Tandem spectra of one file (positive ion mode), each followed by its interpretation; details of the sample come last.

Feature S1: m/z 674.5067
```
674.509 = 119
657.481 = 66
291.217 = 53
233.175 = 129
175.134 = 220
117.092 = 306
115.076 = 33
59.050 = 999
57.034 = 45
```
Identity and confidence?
C33H68O12, seen as [M+NH4]+; assigned to PPG (11), CC(O)COC(C)COC(C)COC(C)COC(C)COC(C)COC(C)COC(C)COC(C)COC(C)COC(C)CO. Estimated probability 0.93. Eluted at 21.6 min.
Possible structures for C33H68O12 [M+NH4]+ (probability): 0.93 PPG (11), CC(O)COC(C)COC(C)COC(C)COC(C)COC(C)COC(C)COC(C)COC(C)COC(C)COC(C)CO; 0.07 other
Annotated peaks: 674.509 = C33H72NO12+ (precursor); 657.481 = C33H69O12+ (loss of NH3); 233.175 = C12H25O4+; 175.134 = C9H19O3+; 117.092 = C6H13O2+; 59.050 = C3H7O+; 57.034 = C3H5O+

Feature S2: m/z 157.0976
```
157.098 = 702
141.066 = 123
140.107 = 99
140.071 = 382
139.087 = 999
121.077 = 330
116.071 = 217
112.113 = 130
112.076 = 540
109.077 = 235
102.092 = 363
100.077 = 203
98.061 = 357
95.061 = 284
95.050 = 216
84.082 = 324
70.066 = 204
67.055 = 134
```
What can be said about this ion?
Ion formula C7H13N2O2+; adduct and structure open. Estimated probability 0.98. Eluted at 21.7 min.
Annotated peaks: 157.098 = C7H13N2O2+ (precursor); 141.066 = C6H9N2O2+ (loss of CH4); 140.071 = C7H10NO2+ (loss of NH3); 139.087 = C7H11N2O+ (loss of H2O); 121.077 = C7H9N2+ (loss of 2 H2O); 116.071 = C5H10NO2+ (loss of C2H3N); 112.076 = C6H10NO+ (loss of CH3NO); 109.077 = C6H9N2+ (loss of CH4O2); 102.092 = C5H12NO+ (loss of C2HNO); 100.077 = C5H10NO+ (loss of C2H3NO); 98.061 = C5H8NO+ (loss of C2H5NO); 95.061 = C5H7N2+ (loss of C2H6O2); 95.050 = C6H7O+ (loss of CH6N2O); 84.082 = C5H10N+ (loss of C2H3NO2); 70.066 = C4H8N+ (loss of C3H5NO2); 67.055 = C5H7+ (loss of C2H6N2O2)

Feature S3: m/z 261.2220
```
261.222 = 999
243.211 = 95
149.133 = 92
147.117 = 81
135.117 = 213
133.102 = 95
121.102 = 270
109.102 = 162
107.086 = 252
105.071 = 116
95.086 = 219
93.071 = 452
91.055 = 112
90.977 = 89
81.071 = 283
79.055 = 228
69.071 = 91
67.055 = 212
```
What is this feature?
Ion formula C18H29O+; adduct and structure open. Estimated probability 1.00. Eluted at 21.7 min.
Annotated peaks: 261.222 = C18H29O+ (precursor); 243.211 = C18H27+ (loss of H2O); 149.133 = C11H17+; 147.117 = C11H15+; 135.117 = C10H15+; 133.102 = C10H13+; 121.102 = C9H13+; 109.102 = C8H13+; 107.086 = C8H11+; 105.071 = C8H9+; 95.086 = C7H11+; 93.071 = C7H9+; 91.055 = C7H7+; 81.071 = C6H9+; 79.055 = C6H7+; 69.071 = C5H9+; 67.055 = C5H7+

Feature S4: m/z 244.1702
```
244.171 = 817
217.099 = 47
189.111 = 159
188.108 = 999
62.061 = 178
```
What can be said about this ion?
Ion formula C16H22NO+; adduct and structure open. Estimated probability 1.00. Eluted at 21.8 min.
Possible structures for C16H23NO2 [M+H-H2O]+ (probability): 0.30 Bufuralol, CCc1cccc2cc(C(O)CNC(C)(C)C)oc12; 0.70 other
Annotated peaks: 244.171 = C16H22NO+ (precursor); 188.108 = C12H14NO+ (loss of C4H8); 62.061 = C2H8NO+

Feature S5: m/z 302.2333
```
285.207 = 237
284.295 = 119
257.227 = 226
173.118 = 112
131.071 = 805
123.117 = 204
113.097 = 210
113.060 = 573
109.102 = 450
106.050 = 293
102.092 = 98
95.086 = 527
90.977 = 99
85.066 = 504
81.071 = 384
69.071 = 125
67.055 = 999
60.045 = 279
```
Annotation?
Ion formula C16H32NO4+; adduct and structure open. Estimated probability 0.97. Eluted at 21.9 min.
Annotated peaks: 285.207 = C16H29O4+ (loss of NH3); 173.118 = C9H17O3+; 131.071 = C6H11O3+; 123.117 = C9H15+; 113.097 = C7H13O+; 113.060 = C6H9O2+; 109.102 = C8H13+; 95.086 = C7H11+; 85.066 = C5H9O+; 81.071 = C6H9+; 69.071 = C5H9+; 67.055 = C5H7+

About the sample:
Organism: Cyrtopodium glutiniferum
MS platform: Q Exactive Plus
Preparation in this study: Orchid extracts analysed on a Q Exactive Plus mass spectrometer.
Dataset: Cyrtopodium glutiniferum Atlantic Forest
